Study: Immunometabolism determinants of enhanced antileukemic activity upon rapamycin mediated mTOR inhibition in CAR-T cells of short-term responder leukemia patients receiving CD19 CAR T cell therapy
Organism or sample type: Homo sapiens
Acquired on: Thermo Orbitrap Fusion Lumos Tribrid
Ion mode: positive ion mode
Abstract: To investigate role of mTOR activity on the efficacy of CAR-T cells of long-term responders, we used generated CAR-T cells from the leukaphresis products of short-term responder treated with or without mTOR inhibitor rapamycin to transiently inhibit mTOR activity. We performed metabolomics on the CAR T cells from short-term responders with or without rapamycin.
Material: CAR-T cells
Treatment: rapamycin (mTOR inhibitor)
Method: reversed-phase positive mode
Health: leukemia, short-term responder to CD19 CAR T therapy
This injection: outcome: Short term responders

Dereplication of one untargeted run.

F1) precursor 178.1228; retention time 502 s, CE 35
55.9342:124 56.9347:69 56.9422:35 58.0650:509[C3H8N+ (loss of C8H8O)] 59.0728:50 72.9370:73 90.9474:55 91.0540:999[C7H7+ (loss of C4H9NO)] 97.9685:20 113.9635:120 119.0489:663[C8H7O+ (loss of C3H9N)] 131.9744:20 178.1226:31[precursor]
ID: The ion is C11H16NO+. Estimated probability 1.00.
Structure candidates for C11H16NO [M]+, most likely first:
- trimethyl-(2-oxo-1-phenylethyl)azanium, C[N+](C)(C)C(C=O)c1ccccc1 (9%)
- (4-formylphenyl)methyl-trimethylazanium, C[N+](C)(C)Cc1ccc(C=O)cc1 (9%)
- trimethyl(phenacyl)azanium, C[N+](C)(C)CC(=O)c1ccccc1 (7%)
- something else (75%)

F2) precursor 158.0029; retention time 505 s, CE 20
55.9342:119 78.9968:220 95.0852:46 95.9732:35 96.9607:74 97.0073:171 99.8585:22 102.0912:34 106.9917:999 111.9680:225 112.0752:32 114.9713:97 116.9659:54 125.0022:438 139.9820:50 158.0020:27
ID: Unassigned.

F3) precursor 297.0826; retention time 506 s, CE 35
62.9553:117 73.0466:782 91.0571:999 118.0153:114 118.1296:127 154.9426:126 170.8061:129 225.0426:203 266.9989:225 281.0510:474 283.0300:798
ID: No confident match or formula.

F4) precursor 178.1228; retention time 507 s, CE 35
55.9342:100 56.9347:47 56.9421:21 58.0649:501[C3H8N+ (loss of C8H8O)] 59.0728:65 72.9369:45 90.9475:32 91.0540:999[C7H7+ (loss of C4H9NO)] 113.9633:52 119.0489:679[C8H7O+ (loss of C3H9N)] 178.1222:42[precursor]
ID: The ion is C11H16NO+. Estimated probability 1.00.
Structure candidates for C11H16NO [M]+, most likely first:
- (3-formylphenyl)methyl-trimethylazanium, C[N+](C)(C)Cc1cccc(C=O)c1 (34%)
- (2-formylphenyl)methyl-trimethylazanium, C[N+](C)(C)Cc1ccccc1C=O (27%)
- trimethyl(phenacyl)azanium, C[N+](C)(C)CC(=O)c1ccccc1 (16%)
- (4-formylphenyl)methyl-trimethylazanium, C[N+](C)(C)Cc1ccc(C=O)cc1 (4%)
- something else (19%)

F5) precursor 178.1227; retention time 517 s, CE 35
55.9342:76 56.9346:50 56.9421:20 58.0649:470[C3H8N+ (loss of C8H8O)] 59.0728:74 72.9369:34 90.9475:26 91.0540:999[C7H7+ (loss of C4H9NO)] 113.9634:59 119.0489:695[C8H7O+ (loss of C3H9N)] 178.1222:42[precursor]
ID: The ion is C11H16NO+. Estimated probability 1.00.
Structure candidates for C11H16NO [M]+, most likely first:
- (3-formylphenyl)methyl-trimethylazanium, C[N+](C)(C)Cc1cccc(C=O)c1 (34%)
- (2-formylphenyl)methyl-trimethylazanium, C[N+](C)(C)Cc1ccccc1C=O (27%)
- trimethyl(phenacyl)azanium, C[N+](C)(C)CC(=O)c1ccccc1 (16%)
- (4-formylphenyl)methyl-trimethylazanium, C[N+](C)(C)Cc1ccc(C=O)cc1 (4%)
- something else (19%)

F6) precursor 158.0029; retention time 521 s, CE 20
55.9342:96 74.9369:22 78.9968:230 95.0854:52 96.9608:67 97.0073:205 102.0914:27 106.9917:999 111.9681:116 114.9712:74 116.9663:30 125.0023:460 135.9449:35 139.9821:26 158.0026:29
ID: No annotation.

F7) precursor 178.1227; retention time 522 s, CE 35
55.9342:89 56.9346:54 58.0649:493[C3H8N+ (loss of C8H8O)] 59.0728:71 72.9370:25 90.9474:20 91.0540:999[C7H7+ (loss of C4H9NO)] 113.9635:41 119.0489:719[C8H7O+ (loss of C3H9N)] 178.1227:56[precursor]
ID: The ion is C11H16NO+. Estimated probability 1.00.
Structure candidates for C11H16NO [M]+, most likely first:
- (3-formylphenyl)methyl-trimethylazanium, C[N+](C)(C)Cc1cccc(C=O)c1 (34%)
- (2-formylphenyl)methyl-trimethylazanium, C[N+](C)(C)Cc1ccccc1C=O (27%)
- trimethyl(phenacyl)azanium, C[N+](C)(C)CC(=O)c1ccccc1 (16%)
- (4-formylphenyl)methyl-trimethylazanium, C[N+](C)(C)Cc1ccc(C=O)cc1 (4%)
- something else (19%)

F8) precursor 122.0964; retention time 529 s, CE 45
41.0384:62[C3H5+ (loss of C5H7N)] 42.0337:121[C2H4N+ (loss of C6H8)] 53.0384:133[C4H5+ (loss of C4H7N)] 55.0541:16 56.9646:155 62.9288:17 65.0384:31[C5H5+ (loss of C3H7N)] 66.0462:22 77.0383:26[C6H5+ (loss of C2H7N)] 78.9968:39 79.0540:520[C6H7+ (loss of C2H5N)] 81.0696:146[C6H9+ (loss of C2H3N)] 94.0649:19 95.0489:45 97.0073:35 106.0649:93[C7H8N+ (loss of CH4)] 107.0727:153[C7H9N+•] 122.0961:999[precursor]
ID: C8H12N+; most likely C8H11N as [M+H]+. No structure assigned. Likely class: Pyridines and derivatives. Estimated probability 0.98.
Structure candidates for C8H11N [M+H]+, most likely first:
- 2,4,6-Trimethylpyridine, Cc1cc(C)nc(C)c1 (57%)
- 2,3,6-trimethylpyridine, Cc1ccc(C)c(C)n1 (5%)
- something else (38%)

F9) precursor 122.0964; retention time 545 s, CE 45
41.0384:53[C3H5+ (loss of C5H7N)] 42.0337:138[C2H4N+ (loss of C6H8)] 53.0384:135[C4H5+ (loss of C4H7N)] 55.0541:15 56.9646:190 62.9288:11 65.0384:29[C5H5+ (loss of C3H7N)] 66.0462:16 77.0383:22[C6H5+ (loss of C2H7N)] 78.9968:19 79.0540:525[C6H7+ (loss of C2H5N)] 81.0696:135[C6H9+ (loss of C2H3N)] 94.0648:16 95.0489:51 97.0073:22 106.0648:91[C7H8N+ (loss of CH4)] 107.0727:133[C7H9N+•] 122.0961:999[precursor]
ID: C8H12N+; most likely C8H11N as [M+H]+. No structure assigned. Likely class: Pyridines and derivatives. Estimated probability 0.98.
Structure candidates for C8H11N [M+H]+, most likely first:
- 2,4,6-Trimethylpyridine, Cc1cc(C)nc(C)c1 (57%)
- 2,3,6-trimethylpyridine, Cc1ccc(C)c(C)n1 (5%)
- something else (38%)

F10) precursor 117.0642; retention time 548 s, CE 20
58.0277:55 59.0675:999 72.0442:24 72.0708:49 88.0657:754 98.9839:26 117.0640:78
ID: No annotation.

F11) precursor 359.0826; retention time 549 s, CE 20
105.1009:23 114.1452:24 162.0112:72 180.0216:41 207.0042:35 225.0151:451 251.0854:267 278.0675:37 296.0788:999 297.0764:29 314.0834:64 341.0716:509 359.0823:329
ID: No confident match or formula.

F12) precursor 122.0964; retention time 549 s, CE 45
41.0385:54[C3H5+ (loss of C5H7N)] 42.0337:124[C2H4N+ (loss of C6H8)] 53.0384:130[C4H5+ (loss of C4H7N)] 55.0541:17 56.9646:163 62.9288:11 65.0384:28[C5H5+ (loss of C3H7N)] 66.0462:19 77.0384:26[C6H5+ (loss of C2H7N)] 79.0540:510[C6H7+ (loss of C2H5N)] 81.0696:142[C6H9+ (loss of C2H3N)] 94.0649:11 95.0489:47 97.0073:16 106.0649:93[C7H8N+ (loss of CH4)] 107.0727:134[C7H9N+•] 120.0806:12 122.0962:999[precursor]
ID: C8H12N+; most likely C8H11N as [M+H]+. No structure assigned. Likely class: Pyridines and derivatives. Estimated probability 0.98.
Structure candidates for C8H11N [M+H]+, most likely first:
- 2,4,6-Trimethylpyridine, Cc1cc(C)nc(C)c1 (57%)
- 2,3,6-trimethylpyridine, Cc1ccc(C)c(C)n1 (5%)
- something else (38%)

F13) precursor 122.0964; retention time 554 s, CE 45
41.0385:57[C3H5+ (loss of C5H7N)] 42.0337:190[C2H4N+ (loss of C6H8)] 53.0384:122[C4H5+ (loss of C4H7N)] 55.0540:17 56.9646:279 62.9288:14 65.0383:25[C5H5+ (loss of C3H7N)] 66.0462:20 77.0384:25[C6H5+ (loss of C2H7N)] 78.9968:17 79.0540:523[C6H7+ (loss of C2H5N)] 81.0696:133[C6H9+ (loss of C2H3N)] 94.0649:19 95.0489:51 97.0073:21 106.0649:92[C7H8N+ (loss of CH4)] 107.0727:137[C7H9N+•] 122.0961:999[precursor]
ID: C8H12N+; most likely C8H11N as [M+H]+. No structure assigned. Likely class: Pyridines and derivatives. Estimated probability 0.98.
Structure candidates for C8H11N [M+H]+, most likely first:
- 2,4,6-Trimethylpyridine, Cc1cc(C)nc(C)c1 (57%)
- 2,3,6-trimethylpyridine, Cc1ccc(C)c(C)n1 (5%)
- something else (38%)

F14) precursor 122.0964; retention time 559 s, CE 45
41.0384:59[C3H5+ (loss of C5H7N)] 42.0337:210[C2H4N+ (loss of C6H8)] 53.0384:132[C4H5+ (loss of C4H7N)] 55.0540:17 56.9646:322 65.0383:27[C5H5+ (loss of C3H7N)] 66.0462:18 77.0383:25[C6H5+ (loss of C2H7N)] 78.9967:12 79.0540:537[C6H7+ (loss of C2H5N)] 81.0696:138[C6H9+ (loss of C2H3N)] 94.0649:13 95.0489:52 97.0073:21 106.0648:90[C7H8N+ (loss of CH4)] 107.0726:142[C7H9N+•] 122.0961:999[precursor]
ID: C8H12N+; most likely C8H11N as [M+H]+. No structure assigned. Likely class: Pyridines and derivatives. Estimated probability 0.98.
Structure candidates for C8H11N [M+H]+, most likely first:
- 2,4,6-Trimethylpyridine, Cc1cc(C)nc(C)c1 (57%)
- 2,3,6-trimethylpyridine, Cc1ccc(C)c(C)n1 (5%)
- something else (38%)

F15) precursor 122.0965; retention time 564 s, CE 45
41.0385:57[C3H5+ (loss of C5H7N)] 42.0337:258[C2H4N+ (loss of C6H8)] 53.0384:133[C4H5+ (loss of C4H7N)] 55.0541:13 56.9646:366 62.9289:16 65.0384:29[C5H5+ (loss of C3H7N)] 66.0462:16 77.0383:20 78.9968:18 79.0540:510[C6H7+ (loss of C2H5N)] 81.0697:150[C6H9+ (loss of C2H3N)] 94.0648:17 95.0489:38 97.0074:17 106.0649:77[C7H8N+ (loss of CH4)] 107.0727:139[C7H9N+•] 122.0961:999[precursor]
ID: C8H12N+; most likely C8H11N as [M+H]+. No structure assigned. Likely class: Pyridines and derivatives. Estimated probability 0.98.
Structure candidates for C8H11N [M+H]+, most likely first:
- 2,4,6-Trimethylpyridine, Cc1cc(C)nc(C)c1 (57%)
- 2,3,6-trimethylpyridine, Cc1ccc(C)c(C)n1 (5%)
- something else (38%)

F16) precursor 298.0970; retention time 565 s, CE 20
136.0615:999[C5H6N5+ protonated adenine] 145.0315:24 163.0418:23
ID: 5'-methylthioadenosine, CSCC1OC(n2cnc3c(N)ncnc32)C(O)C1O; C11H15N5O3S, [M+H]+. No standard was run. Likely class: 5'-deoxyribonucleosides. Estimated probability 0.96.
Structure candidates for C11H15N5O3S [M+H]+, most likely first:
- 5'-methylthioadenosine, CSCC1OC(n2cnc3c(N)ncnc32)C(O)C1O (96%)
- something else (4%)

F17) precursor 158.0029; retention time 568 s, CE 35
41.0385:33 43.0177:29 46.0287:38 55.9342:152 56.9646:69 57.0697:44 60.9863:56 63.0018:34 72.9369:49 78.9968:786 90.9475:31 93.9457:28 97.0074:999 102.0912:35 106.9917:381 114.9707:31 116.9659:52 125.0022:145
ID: Unassigned.

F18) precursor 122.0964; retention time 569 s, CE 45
41.0384:50[C3H5+ (loss of C5H7N)] 42.0337:261[C2H4N+ (loss of C6H8)] 53.0384:138[C4H5+ (loss of C4H7N)] 55.0541:16 56.9646:388 65.0384:32[C5H5+ (loss of C3H7N)] 66.0462:23 67.0540:10 77.0384:28[C6H5+ (loss of C2H7N)] 78.9968:13 79.0540:486[C6H7+ (loss of C2H5N)] 81.0696:126[C6H9+ (loss of C2H3N)] 94.0650:20[C6H8N+ (loss of C2H4)] 95.0489:41 97.0072:16 106.0649:88[C7H8N+ (loss of CH4)] 107.0727:136[C7H9N+•] 122.0961:999[precursor]
ID: C8H12N+; most likely C8H11N as [M+H]+. No structure assigned. Likely class: Pyridines and derivatives. Estimated probability 0.98.
Structure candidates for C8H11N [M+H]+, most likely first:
- 2,4,6-Trimethylpyridine, Cc1cc(C)nc(C)c1 (57%)
- 2,3,6-trimethylpyridine, Cc1ccc(C)c(C)n1 (5%)
- something else (38%)

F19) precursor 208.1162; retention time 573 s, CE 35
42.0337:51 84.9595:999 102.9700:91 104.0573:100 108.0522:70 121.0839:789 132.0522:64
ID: Unknown.

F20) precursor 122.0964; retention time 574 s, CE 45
41.0385:61[C3H5+ (loss of C5H7N)] 42.0337:267[C2H4N+ (loss of C6H8)] 53.0384:127[C4H5+ (loss of C4H7N)] 55.0541:17 56.9646:374 62.9288:12 65.0384:33[C5H5+ (loss of C3H7N)] 66.0462:21 67.0540:12 77.0384:26[C6H5+ (loss of C2H7N)] 79.0540:527[C6H7+ (loss of C2H5N)] 81.0696:138[C6H9+ (loss of C2H3N)] 94.0649:17 95.0489:51 97.0074:13 106.0649:99[C7H8N+ (loss of CH4)] 107.0727:145[C7H9N+•] 122.0961:999[precursor]
ID: C8H12N+; most likely C8H11N as [M+H]+. No structure assigned. Likely class: Pyridines and derivatives. Estimated probability 0.98.
Structure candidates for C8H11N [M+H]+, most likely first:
- 2,4,6-Trimethylpyridine, Cc1cc(C)nc(C)c1 (57%)
- 2,3,6-trimethylpyridine, Cc1ccc(C)c(C)n1 (5%)
- something else (38%)
